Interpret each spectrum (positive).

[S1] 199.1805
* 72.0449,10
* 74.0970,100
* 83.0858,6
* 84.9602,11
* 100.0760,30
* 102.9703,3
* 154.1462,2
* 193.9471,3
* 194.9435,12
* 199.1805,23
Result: Likely formula C11H22N2O ([M+H]+, ion C11H23N2O+). Class: Organic carbonic acids and derivatives. Estimated probability 0.94. Eluted at 15 s.
Candidates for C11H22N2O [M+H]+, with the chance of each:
- 3-cyclohexyl-1,1-diethylurea, CCN(CC)C(=O)NC1CCCCC1: 20%
- none of these: 80%
Annotated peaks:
- m/z 72.0449 C3H6NO+ (C8H17N lost)
- m/z 74.0970 C4H12N+ (C7H11NO lost)
- m/z 83.0858 C6H11+ (C5H12N2O lost)
- m/z 100.0760 C5H10NO+ (C6H13N lost)
- m/z 199.1805 precursor

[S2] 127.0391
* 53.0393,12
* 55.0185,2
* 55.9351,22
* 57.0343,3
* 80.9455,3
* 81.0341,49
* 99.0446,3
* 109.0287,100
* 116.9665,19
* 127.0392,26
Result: Composition C6H7O3+; not identified further. Estimated probability 1.00. Eluted at 19 s.
Annotated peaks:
- m/z 53.0393 C4H5+ (C2H2O3 lost)
- m/z 81.0341 C5H5O+ (CH2O2 lost)
- m/z 109.0287 C6H5O2+ (H2O lost)
- m/z 127.0392 precursor

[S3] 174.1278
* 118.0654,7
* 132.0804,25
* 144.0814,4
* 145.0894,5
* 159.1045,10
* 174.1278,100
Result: 2,2,4-Trimethyl-1,2-dihydroquinoline, C12H15N, [M+H]+, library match (level 2). SMILES c12ccccc1NC(C)(C)C=C2C. Compound class: Organoheterocyclic compounds / Quinolines and derivatives. Eluted at 36 s.
Annotated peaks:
- m/z 118.0654 C8H8N+ (C4H8 lost)
- m/z 132.0804 C9H10N+ (C3H6 lost)
- m/z 144.0814 C10H10N+ (C2H6 lost)
- m/z 145.0894 C10H11N+•
- m/z 159.1045 C11H13N+•
- m/z 174.1278 precursor

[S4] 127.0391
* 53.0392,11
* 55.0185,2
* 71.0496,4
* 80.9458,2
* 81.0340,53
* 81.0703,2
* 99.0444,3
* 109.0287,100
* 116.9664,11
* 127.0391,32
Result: Composition C6H7O3+; not identified further. Estimated probability 1.00. Eluted at 41 s.
Annotated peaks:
- m/z 53.0392 C4H5+ (C2H2O3 lost)
- m/z 71.0496 C4H7O+ (C2O2 lost)
- m/z 81.0340 C5H5O+ (CH2O2 lost)
- m/z 109.0287 C6H5O2+ (H2O lost)
- m/z 127.0391 precursor

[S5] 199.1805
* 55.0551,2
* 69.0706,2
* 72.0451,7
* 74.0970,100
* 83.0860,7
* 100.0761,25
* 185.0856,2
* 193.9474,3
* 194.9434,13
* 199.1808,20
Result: Likely formula C11H22N2O ([M+H]+, ion C11H23N2O+). Class: Organic carbonic acids and derivatives. Estimated probability 0.95. Eluted at 52 s.
Candidates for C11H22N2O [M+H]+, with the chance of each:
- 3-cyclohexyl-1,1-diethylurea, CCN(CC)C(=O)NC1CCCCC1: 20%
- none of these: 80%
Annotated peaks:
- m/z 72.0451 C3H6NO+ (C8H17N lost)
- m/z 74.0970 C4H12N+ (C7H11NO lost)
- m/z 83.0860 C6H11+ (C5H12N2O lost)
- m/z 100.0761 C5H10NO+ (C6H13N lost)
- m/z 199.1808 precursor

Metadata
MS platform: Q Exactive HF
Study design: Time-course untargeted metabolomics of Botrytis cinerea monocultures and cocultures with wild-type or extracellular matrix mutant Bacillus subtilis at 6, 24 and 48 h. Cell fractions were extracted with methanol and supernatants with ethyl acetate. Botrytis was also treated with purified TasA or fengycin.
Run details: method: C18 LC-MS positive mode, Q Exactive HF, DDA; run type: pooled QC
Study: Botrytis-Bacillus - Interaction
